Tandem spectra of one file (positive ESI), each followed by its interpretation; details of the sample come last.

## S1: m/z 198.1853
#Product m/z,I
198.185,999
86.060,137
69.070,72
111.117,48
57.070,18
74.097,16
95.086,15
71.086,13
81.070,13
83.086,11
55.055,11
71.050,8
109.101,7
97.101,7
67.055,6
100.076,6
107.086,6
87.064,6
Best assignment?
C12H24NO+; most likely C12H23NO as [M+H]+. No structure assigned. Retention 3.7 min.
Fragment ions: 55.055: C4H7+; 57.070: C4H9+; 67.055: C5H7+; 69.070: C5H9+; 71.050: C4H7O+; 71.086: C5H11+; 74.097: C4H12N+; 81.070: C6H9+; 83.086: C6H11+; 86.060: C4H8NO+; 95.086: C7H11+; 97.101: C7H13+; 100.076: C5H10NO+ (loss of C7H14); 107.086: C8H11+ (loss of C4H13NO); 109.101: C8H13+ (loss of C4H11NO); 111.117: C8H15+ (loss of C4H9NO); 198.185: C12H24NO+ precursor

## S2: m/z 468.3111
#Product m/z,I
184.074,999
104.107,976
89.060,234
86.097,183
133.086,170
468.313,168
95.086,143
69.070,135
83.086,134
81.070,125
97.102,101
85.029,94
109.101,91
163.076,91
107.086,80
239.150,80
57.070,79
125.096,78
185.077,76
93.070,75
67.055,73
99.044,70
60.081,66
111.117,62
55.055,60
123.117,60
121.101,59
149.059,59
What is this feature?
LPC 14:0, C22H46NO7P, [M+H]+; lysophosphatidylcholine by its class-specific fragments. Branching and the place of the chain on the backbone are not determined. Retention 3.7 min.
Fragment ions: 55.055: C4H7+; 57.070: C4H9+; 60.081: C3H10N+; 67.055: C5H7+; 69.070: C5H9+; 81.070: C6H9+; 83.086: C6H11+; 85.029: C4H5O2+; 86.097: C5H12N+; 89.060: C4H9O2+; 93.070: C7H9+; 95.086: C7H11+; 97.102: C7H13+; 99.044: C5H7O2+; 104.107: C5H14NO+; 107.086: C8H11+; 109.101: C8H13+; 111.117: C8H15+; 121.101: C9H13+; 123.117: C9H15+; 125.096: C8H13O+; 133.086: C6H13O3+; 149.059: C9H9O2+; 163.076: C10H11O2+; 184.074: C5H15NO4P+; 468.313: C22H47NO7P+ precursor

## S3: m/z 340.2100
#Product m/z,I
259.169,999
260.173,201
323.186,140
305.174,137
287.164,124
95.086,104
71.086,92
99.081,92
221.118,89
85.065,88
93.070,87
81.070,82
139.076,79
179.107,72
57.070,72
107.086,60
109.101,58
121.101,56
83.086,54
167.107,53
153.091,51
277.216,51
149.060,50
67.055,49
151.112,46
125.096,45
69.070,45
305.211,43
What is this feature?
C18H30NO5+; most likely C18H26O5 as [M+NH4]+. No structure assigned. Retention 3.7 min.
Fragment ions: 57.070: C4H9+; 67.055: C5H7+; 69.070: C5H9+; 71.086: C5H11+; 81.070: C6H9+; 83.086: C6H11+; 85.065: C5H9O+; 93.070: C7H9+; 95.086: C7H11+; 99.081: C6H11O+; 107.086: C8H11+; 109.101: C8H13+; 121.101: C9H13+; 125.096: C8H13O+; 139.076: C8H11O2+; 149.060: C9H9O2+; 151.112: C10H15O+; 153.091: C9H13O2+; 167.107: C10H15O2+; 179.107: C11H15O2+; 221.118: C13H17O3+; 259.169: C17H23O2+ (loss of CH7NO3); 287.164: C18H23O3+ (loss of 2 H2O + NH3); 305.174: C18H25O4+ (loss of H2O + NH3); 323.186: C18H27O5+ (loss of NH3)

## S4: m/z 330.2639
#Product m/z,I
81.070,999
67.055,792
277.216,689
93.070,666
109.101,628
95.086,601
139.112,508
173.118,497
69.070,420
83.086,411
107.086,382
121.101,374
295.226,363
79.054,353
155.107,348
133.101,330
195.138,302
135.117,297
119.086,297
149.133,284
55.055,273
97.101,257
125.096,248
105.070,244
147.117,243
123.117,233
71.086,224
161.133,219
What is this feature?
C18H36NO4+; most likely C18H32O4 as [M+NH4]+. No structure assigned. Retention 3.7 min.
Fragment ions: 55.055: C4H7+; 67.055: C5H7+; 69.070: C5H9+; 71.086: C5H11+; 79.054: C6H7+; 81.070: C6H9+; 83.086: C6H11+; 93.070: C7H9+; 95.086: C7H11+; 97.101: C7H13+; 105.070: C8H9+; 107.086: C8H11+; 109.101: C8H13+; 119.086: C9H11+; 121.101: C9H13+; 123.117: C9H15+; 125.096: C8H13O+; 133.101: C10H13+; 135.117: C10H15+; 139.112: C9H15O+; 147.117: C11H15+; 149.133: C11H17+; 155.107: C9H15O2+; 161.133: C12H17+; 173.118: C9H17O3+; 277.216: C18H29O2+ (loss of 2 H2O + NH3); 295.226: C18H31O3+ (loss of H2O + NH3)

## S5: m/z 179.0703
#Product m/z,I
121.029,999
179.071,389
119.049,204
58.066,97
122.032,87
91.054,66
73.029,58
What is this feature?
Ion formula C10H11O3+; adduct and structure open. Retention 3.7 min.
Fragment ions: 73.029: C3H5O2+; 91.054: C7H7+ (loss of C3H4O3); 119.049: C8H7O+ (loss of C2H4O2); 121.029: C7H5O2+ (loss of C3H6O); 179.071: C10H11O3+ precursor

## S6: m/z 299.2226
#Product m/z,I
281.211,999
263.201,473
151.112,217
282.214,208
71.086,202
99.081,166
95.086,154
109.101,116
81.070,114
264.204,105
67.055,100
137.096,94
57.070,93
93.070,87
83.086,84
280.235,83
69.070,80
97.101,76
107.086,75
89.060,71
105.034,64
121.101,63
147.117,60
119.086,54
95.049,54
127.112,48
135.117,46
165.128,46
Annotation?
C17H31O4+; most likely C17H30O4 as [M+H]+. No structure assigned. Retention 3.8 min.
Fragment ions: 57.070: C4H9+; 67.055: C5H7+; 69.070: C5H9+; 71.086: C5H11+; 81.070: C6H9+; 83.086: C6H11+; 93.070: C7H9+; 95.049: C6H7O+; 95.086: C7H11+; 97.101: C7H13+; 99.081: C6H11O+; 105.034: C7H5O+; 107.086: C8H11+; 109.101: C8H13+; 119.086: C9H11+; 121.101: C9H13+; 127.112: C8H15O+; 135.117: C10H15+; 137.096: C9H13O+; 147.117: C11H15+; 151.112: C10H15O+; 165.128: C11H17O+; 263.201: C17H27O2+ (loss of 2 H2O); 281.211: C17H29O3+ (loss of H2O)

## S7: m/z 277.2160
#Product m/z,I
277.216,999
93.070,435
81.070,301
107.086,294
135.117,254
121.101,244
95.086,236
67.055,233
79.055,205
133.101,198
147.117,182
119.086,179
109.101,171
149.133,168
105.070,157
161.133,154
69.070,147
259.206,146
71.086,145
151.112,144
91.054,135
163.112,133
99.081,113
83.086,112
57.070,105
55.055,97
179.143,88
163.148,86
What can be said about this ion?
Ion formula C18H29O2+; adduct and structure open. Retention 3.8 min.
Fragment ions: 55.055: C4H7+; 57.070: C4H9+; 67.055: C5H7+; 69.070: C5H9+; 71.086: C5H11+; 79.055: C6H7+; 81.070: C6H9+; 83.086: C6H11+; 91.054: C7H7+; 93.070: C7H9+; 95.086: C7H11+; 99.081: C6H11O+; 105.070: C8H9+; 107.086: C8H11+; 109.101: C8H13+; 119.086: C9H11+; 121.101: C9H13+; 133.101: C10H13+; 135.117: C10H15+; 147.117: C11H15+; 149.133: C11H17+; 151.112: C10H15O+; 161.133: C12H17+; 163.112: C11H15O+; 163.148: C12H19+; 179.143: C12H19O+ (loss of C6H10O); 259.206: C18H27O+ (loss of H2O); 277.216: C18H29O2+ precursor

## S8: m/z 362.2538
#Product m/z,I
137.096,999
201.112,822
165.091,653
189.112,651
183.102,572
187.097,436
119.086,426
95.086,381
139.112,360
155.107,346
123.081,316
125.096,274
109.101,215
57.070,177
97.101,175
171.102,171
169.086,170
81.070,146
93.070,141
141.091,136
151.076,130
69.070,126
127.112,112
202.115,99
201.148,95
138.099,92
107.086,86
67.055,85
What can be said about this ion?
C18H36NO6+; most likely C18H32O6 as [M+NH4]+. No structure assigned. Likely class: Fatty Acyls. Retention 3.8 min.
Fragment ions: 57.070: C4H9+; 67.055: C5H7+; 69.070: C5H9+; 81.070: C6H9+; 93.070: C7H9+; 95.086: C7H11+; 97.101: C7H13+; 107.086: C8H11+; 109.101: C8H13+; 119.086: C9H11+; 123.081: C8H11O+; 125.096: C8H13O+; 127.112: C8H15O+; 137.096: C9H13O+; 139.112: C9H15O+; 141.091: C8H13O2+; 151.076: C9H11O2+; 155.107: C9H15O2+; 165.091: C10H13O2+; 169.086: C9H13O3+; 171.102: C9H15O3+; 183.102: C10H15O3+; 187.097: C9H15O4+; 189.112: C9H17O4+; 201.112: C10H17O4+; 201.148: C11H21O3+

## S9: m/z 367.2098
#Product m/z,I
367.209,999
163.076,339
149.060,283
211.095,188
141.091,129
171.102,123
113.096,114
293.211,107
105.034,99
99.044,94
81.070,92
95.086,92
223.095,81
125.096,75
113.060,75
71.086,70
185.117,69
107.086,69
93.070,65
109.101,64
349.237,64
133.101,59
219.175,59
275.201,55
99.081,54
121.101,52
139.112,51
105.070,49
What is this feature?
C18H32NaO6+; most likely C18H32O6 as [M+Na]+. No structure assigned. Retention 3.8 min.
Fragment ions: 71.086: C5H11+; 81.070: C6H9+; 93.070: C7H9+; 95.086: C7H11+; 99.044: C5H7O2+; 99.081: C6H11O+; 105.034: C7H5O+; 105.070: C8H9+; 107.086: C8H11+; 109.101: C8H13+; 113.060: C6H9O2+; 113.096: C7H13O+; 121.101: C9H13+; 125.096: C8H13O+; 133.101: C10H13+; 139.112: C9H15O+; 141.091: C8H13O2+; 149.060: C9H9O2+; 163.076: C10H11O2+; 171.102: C9H15O3+; 185.117: C10H17O3+; 211.095: C9H16NaO4+; 219.175: C15H23O+; 223.095: C10H16NaO4+; 275.201: C18H27O2+ (loss of H5NaO4); 367.209: C18H32NaO6+ precursor

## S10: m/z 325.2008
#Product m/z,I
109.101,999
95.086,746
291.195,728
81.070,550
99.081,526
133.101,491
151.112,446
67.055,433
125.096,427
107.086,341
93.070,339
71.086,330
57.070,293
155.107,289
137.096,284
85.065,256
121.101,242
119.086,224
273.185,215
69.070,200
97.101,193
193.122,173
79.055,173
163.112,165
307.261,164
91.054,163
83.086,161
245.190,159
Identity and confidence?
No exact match. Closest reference: FA 18:3;O2 ([M+H-H2O]+ 293.2111), shifted by +31.9898 (+O2). 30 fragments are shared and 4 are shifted. That gives C18H29O5+. Treat the relationship as a lead only. Retention 3.8 min.
Fragment ions: 67.055: C5H7+; 69.070: C5H9+; 79.055: C6H7+; 81.070: C6H9+; 83.086: C6H11+; 85.065: C5H9O+; 91.054: C7H7+; 93.070: C7H9+; 95.086: C7H11+; 97.101: C7H13+; 107.086: C8H11+; 109.101: C8H13+; 119.086: C9H11+; 121.101: C9H13+; 125.096: C8H13O+; 133.101: C10H13+; 137.096: C9H13O+; 151.112: C10H15O+; 155.107: C9H15O2+; 163.112: C11H15O+

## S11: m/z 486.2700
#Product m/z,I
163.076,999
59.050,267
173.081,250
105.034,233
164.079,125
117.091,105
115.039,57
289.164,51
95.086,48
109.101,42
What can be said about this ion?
C24H40NO9+; most likely C24H36O9 as [M+NH4]+. No structure assigned. Retention 3.8 min.
Fragment ions: 59.050: C3H7O+; 95.086: C7H11+; 105.034: C7H5O+; 109.101: C8H13+; 115.039: C5H7O3+; 117.091: C6H13O2+; 163.076: C10H11O2+; 173.081: C8H13O4+; 289.164: C14H25O6+

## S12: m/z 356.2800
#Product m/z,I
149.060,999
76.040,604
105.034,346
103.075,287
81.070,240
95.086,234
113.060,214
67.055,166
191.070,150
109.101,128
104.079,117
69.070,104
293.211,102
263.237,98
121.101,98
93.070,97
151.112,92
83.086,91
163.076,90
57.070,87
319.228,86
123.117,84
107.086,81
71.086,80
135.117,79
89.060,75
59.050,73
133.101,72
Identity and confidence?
Ion formula C20H38NO4+; adduct and structure open. Retention 3.8 min.
Fragment ions: 57.070: C4H9+; 59.050: C3H7O+; 67.055: C5H7+; 69.070: C5H9+; 71.086: C5H11+; 81.070: C6H9+; 83.086: C6H11+; 93.070: C7H9+; 95.086: C7H11+; 103.075: C5H11O2+; 105.034: C7H5O+; 107.086: C8H11+; 109.101: C8H13+; 113.060: C6H9O2+; 121.101: C9H13+; 123.117: C9H15+; 133.101: C10H13+; 135.117: C10H15+; 149.060: C9H9O2+; 151.112: C10H15O+; 163.076: C10H11O2+; 263.237: C18H31O+ (loss of C2H7NO3); 293.211: C18H29O3+ (loss of C2H9NO)

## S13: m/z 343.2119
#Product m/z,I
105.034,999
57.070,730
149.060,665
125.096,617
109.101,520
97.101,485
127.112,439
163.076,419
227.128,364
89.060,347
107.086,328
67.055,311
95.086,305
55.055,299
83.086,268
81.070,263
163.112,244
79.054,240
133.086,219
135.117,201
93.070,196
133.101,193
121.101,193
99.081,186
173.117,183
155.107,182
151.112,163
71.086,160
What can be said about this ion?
Ion formula C18H31O6+; adduct and structure open. Retention 3.8 min.
Fragment ions: 55.055: C4H7+; 57.070: C4H9+; 67.055: C5H7+; 71.086: C5H11+; 79.054: C6H7+; 81.070: C6H9+; 83.086: C6H11+; 89.060: C4H9O2+; 93.070: C7H9+; 95.086: C7H11+; 97.101: C7H13+; 99.081: C6H11O+; 105.034: C7H5O+; 107.086: C8H11+; 109.101: C8H13+; 121.101: C9H13+; 125.096: C8H13O+; 127.112: C8H15O+; 133.086: C6H13O3+; 133.101: C10H13+; 135.117: C10H15+; 149.060: C9H9O2+; 151.112: C10H15O+; 155.107: C9H15O2+; 163.076: C10H11O2+; 163.112: C11H15O+; 173.117: C9H17O3+; 227.128: C12H19O4+

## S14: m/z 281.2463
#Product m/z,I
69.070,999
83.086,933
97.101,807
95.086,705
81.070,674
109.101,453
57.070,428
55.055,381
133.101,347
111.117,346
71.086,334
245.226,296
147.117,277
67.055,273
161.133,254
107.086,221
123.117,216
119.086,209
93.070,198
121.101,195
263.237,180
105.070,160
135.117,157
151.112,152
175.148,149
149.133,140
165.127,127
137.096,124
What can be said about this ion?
Ion formula C18H33O2+; adduct and structure open. Likely class: Fatty Acyls. Retention 3.9 min.
Fragment ions: 55.055: C4H7+; 57.070: C4H9+; 67.055: C5H7+; 69.070: C5H9+; 71.086: C5H11+; 81.070: C6H9+; 83.086: C6H11+; 93.070: C7H9+; 95.086: C7H11+; 97.101: C7H13+; 105.070: C8H9+; 107.086: C8H11+; 109.101: C8H13+; 111.117: C8H15+; 119.086: C9H11+; 121.101: C9H13+; 123.117: C9H15+; 133.101: C10H13+; 135.117: C10H15+; 137.096: C9H13O+; 147.117: C11H15+; 149.133: C11H17+; 151.112: C10H15O+; 165.127: C11H17O+; 245.226: C18H29+ (loss of 2 H2O); 263.237: C18H31O+ (loss of H2O)

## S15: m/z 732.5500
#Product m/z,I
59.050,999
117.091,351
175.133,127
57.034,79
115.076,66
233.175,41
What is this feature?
[M+NH4]+ of C36H74O13: PPG (12), CC(O)COC(C)COC(C)COC(C)COC(C)COC(C)COC(C)COC(C)COC(C)COC(C)COC(C)COC(C)CO. Likely class: Organooxygen compounds. Retention 3.9 min.
Chance of each structure for C36H74O13 [M+NH4]+: PPG (12), CC(O)COC(C)COC(C)COC(C)COC(C)COC(C)COC(C)COC(C)COC(C)COC(C)COC(C)COC(C)CO (0.95); none of these (0.05)
Fragment ions: 57.034: C3H5O+; 59.050: C3H7O+; 115.076: C6H11O2+; 117.091: C6H13O2+; 175.133: C9H19O3+; 233.175: C12H25O4+

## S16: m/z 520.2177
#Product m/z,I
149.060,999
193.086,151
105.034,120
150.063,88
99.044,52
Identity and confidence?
C26H34NO10+; most likely C26H30O10 as [M+NH4]+. No structure assigned. Likely class: Benzene and substituted derivatives. Retention 3.9 min.
Chance of each structure for C26H30O10 [M+NH4]+: O=C(CCC(=O)OCCOCCOC(=O)c1ccccc1)OCCOCCOC(=O)c1ccccc1 (in silico) (0.23); none of these (0.77)
Fragment ions: 99.044: C5H7O2+; 105.034: C7H5O+; 149.060: C9H9O2+; 193.086: C11H13O3+

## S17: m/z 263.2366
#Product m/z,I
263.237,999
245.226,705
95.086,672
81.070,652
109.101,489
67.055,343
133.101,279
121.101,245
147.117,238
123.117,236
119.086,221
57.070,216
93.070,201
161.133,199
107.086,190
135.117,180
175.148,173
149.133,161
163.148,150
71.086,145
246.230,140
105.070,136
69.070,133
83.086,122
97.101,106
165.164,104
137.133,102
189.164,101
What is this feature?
Ion formula C18H31O+; adduct and structure open. Likely class: Fatty Acyls. Retention 3.9 min.
Fragment ions: 57.070: C4H9+; 67.055: C5H7+; 69.070: C5H9+; 71.086: C5H11+; 81.070: C6H9+; 83.086: C6H11+; 93.070: C7H9+; 95.086: C7H11+; 97.101: C7H13+; 105.070: C8H9+; 107.086: C8H11+; 109.101: C8H13+; 119.086: C9H11+; 121.101: C9H13+; 123.117: C9H15+; 133.101: C10H13+; 135.117: C10H15+; 137.133: C10H17+; 147.117: C11H15+; 149.133: C11H17+; 161.133: C12H17+; 163.148: C12H19+; 165.164: C12H21+ (loss of C6H10O); 175.148: C13H19+ (loss of C5H12O); 189.164: C14H21+ (loss of C4H10O); 245.226: C18H29+ (loss of H2O); 263.237: C18H31O+ precursor

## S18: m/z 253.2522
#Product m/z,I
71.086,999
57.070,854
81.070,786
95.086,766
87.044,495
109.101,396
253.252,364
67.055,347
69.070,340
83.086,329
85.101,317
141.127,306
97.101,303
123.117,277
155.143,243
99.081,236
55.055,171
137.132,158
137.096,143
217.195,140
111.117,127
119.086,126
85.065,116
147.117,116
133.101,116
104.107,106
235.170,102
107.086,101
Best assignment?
Ion formula C17H33O+; adduct and structure open. Retention 3.9 min.
Fragment ions: 55.055: C4H7+; 57.070: C4H9+; 67.055: C5H7+; 69.070: C5H9+; 71.086: C5H11+; 81.070: C6H9+; 83.086: C6H11+; 85.065: C5H9O+; 85.101: C6H13+; 95.086: C7H11+; 97.101: C7H13+; 99.081: C6H11O+; 107.086: C8H11+; 109.101: C8H13+; 111.117: C8H15+; 123.117: C9H15+; 137.132: C10H17+; 141.127: C9H17O+; 155.143: C10H19O+ (loss of C7H14); 253.252: C17H33O+ precursor

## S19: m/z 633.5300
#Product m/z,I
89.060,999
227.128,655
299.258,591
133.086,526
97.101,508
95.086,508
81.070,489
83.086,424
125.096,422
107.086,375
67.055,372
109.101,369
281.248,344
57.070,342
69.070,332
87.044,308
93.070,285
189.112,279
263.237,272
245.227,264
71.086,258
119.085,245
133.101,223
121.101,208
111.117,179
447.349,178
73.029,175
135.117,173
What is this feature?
Ion formula C36H73O8+; adduct and structure open. Retention 4.0 min.
Fragment ions: 57.070: C4H9+; 67.055: C5H7+; 69.070: C5H9+; 71.086: C5H11+; 73.029: C3H5O2+; 81.070: C6H9+; 83.086: C6H11+; 87.044: C4H7O2+; 93.070: C7H9+; 95.086: C7H11+; 97.101: C7H13+; 107.086: C8H11+; 109.101: C8H13+; 111.117: C8H15+; 119.085: C9H11+; 121.101: C9H13+; 125.096: C8H13O+; 133.101: C10H13+; 135.117: C10H15+; 189.112: C9H17O4+; 227.128: C12H19O4+; 245.227: C18H29+; 263.237: C18H31O+; 281.248: C18H33O2+; 299.258: C18H35O3+

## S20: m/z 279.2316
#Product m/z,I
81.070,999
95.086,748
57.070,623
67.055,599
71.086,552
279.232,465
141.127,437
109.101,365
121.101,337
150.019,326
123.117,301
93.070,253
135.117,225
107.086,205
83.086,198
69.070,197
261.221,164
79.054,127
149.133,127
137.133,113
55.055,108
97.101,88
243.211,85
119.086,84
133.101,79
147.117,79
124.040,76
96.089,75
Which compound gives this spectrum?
Ion formula C18H31O2+; adduct and structure open. Retention 4.0 min.
Fragment ions: 55.055: C4H7+; 57.070: C4H9+; 67.055: C5H7+; 69.070: C5H9+; 71.086: C5H11+; 79.054: C6H7+; 81.070: C6H9+; 83.086: C6H11+; 93.070: C7H9+; 95.086: C7H11+; 97.101: C7H13+; 107.086: C8H11+; 109.101: C8H13+; 119.086: C9H11+; 121.101: C9H13+; 123.117: C9H15+; 133.101: C10H13+; 135.117: C10H15+; 137.133: C10H17+; 141.127: C9H17O+; 147.117: C11H15+; 149.133: C11H17+; 243.211: C18H27+ (loss of 2 H2O); 261.221: C18H29O+ (loss of H2O); 279.232: C18H31O2+ precursor

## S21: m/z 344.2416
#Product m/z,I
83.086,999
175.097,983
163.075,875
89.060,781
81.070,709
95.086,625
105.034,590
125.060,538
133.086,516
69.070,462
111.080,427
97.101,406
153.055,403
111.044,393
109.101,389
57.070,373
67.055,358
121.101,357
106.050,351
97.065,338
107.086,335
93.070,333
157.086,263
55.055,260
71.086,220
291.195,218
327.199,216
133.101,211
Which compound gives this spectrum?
Ion formula C18H34NO5+; adduct and structure open. Retention 4.0 min.
Fragment ions: 55.055: C4H7+; 57.070: C4H9+; 67.055: C5H7+; 69.070: C5H9+; 71.086: C5H11+; 81.070: C6H9+; 83.086: C6H11+; 93.070: C7H9+; 95.086: C7H11+; 97.065: C6H9O+; 97.101: C7H13+; 105.034: C7H5O+; 107.086: C8H11+; 109.101: C8H13+; 111.044: C6H7O2+; 111.080: C7H11O+; 121.101: C9H13+; 125.060: C7H9O2+; 133.101: C10H13+; 153.055: C8H9O3+; 157.086: C8H13O3+; 163.075: C10H11O2+; 175.097: C8H15O4+; 291.195: C18H27O3+ (loss of 2 H2O + NH3)

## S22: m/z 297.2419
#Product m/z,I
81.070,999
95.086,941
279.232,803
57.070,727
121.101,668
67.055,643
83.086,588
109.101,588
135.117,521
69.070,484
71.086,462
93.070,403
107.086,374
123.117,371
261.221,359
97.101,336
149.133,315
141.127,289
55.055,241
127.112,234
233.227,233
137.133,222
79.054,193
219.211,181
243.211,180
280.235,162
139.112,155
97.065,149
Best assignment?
Ion formula C18H33O3+; adduct and structure open. Retention 4.0 min.
Fragment ions: 55.055: C4H7+; 57.070: C4H9+; 67.055: C5H7+; 69.070: C5H9+; 71.086: C5H11+; 79.054: C6H7+; 81.070: C6H9+; 83.086: C6H11+; 93.070: C7H9+; 95.086: C7H11+; 97.065: C6H9O+; 97.101: C7H13+; 107.086: C8H11+; 109.101: C8H13+; 121.101: C9H13+; 123.117: C9H15+; 127.112: C8H15O+; 135.117: C10H15+; 137.133: C10H17+; 139.112: C9H15O+; 141.127: C9H17O+; 149.133: C11H17+; 219.211: C16H27+ (loss of C2H6O3); 233.227: C17H29+ (loss of CH2O2 + H2O); 243.211: C18H27+ (loss of 3 H2O); 261.221: C18H29O+ (loss of 2 H2O); 279.232: C18H31O2+ (loss of H2O)

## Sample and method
Source: Homo sapiens
MS platform: Q Exactive
Study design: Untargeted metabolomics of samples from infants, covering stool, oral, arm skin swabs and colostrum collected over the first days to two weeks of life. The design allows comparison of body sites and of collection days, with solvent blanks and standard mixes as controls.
Material: feces
Extract: ethanol-water (9:1)
Method: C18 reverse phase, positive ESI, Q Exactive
Time: day 6
Repository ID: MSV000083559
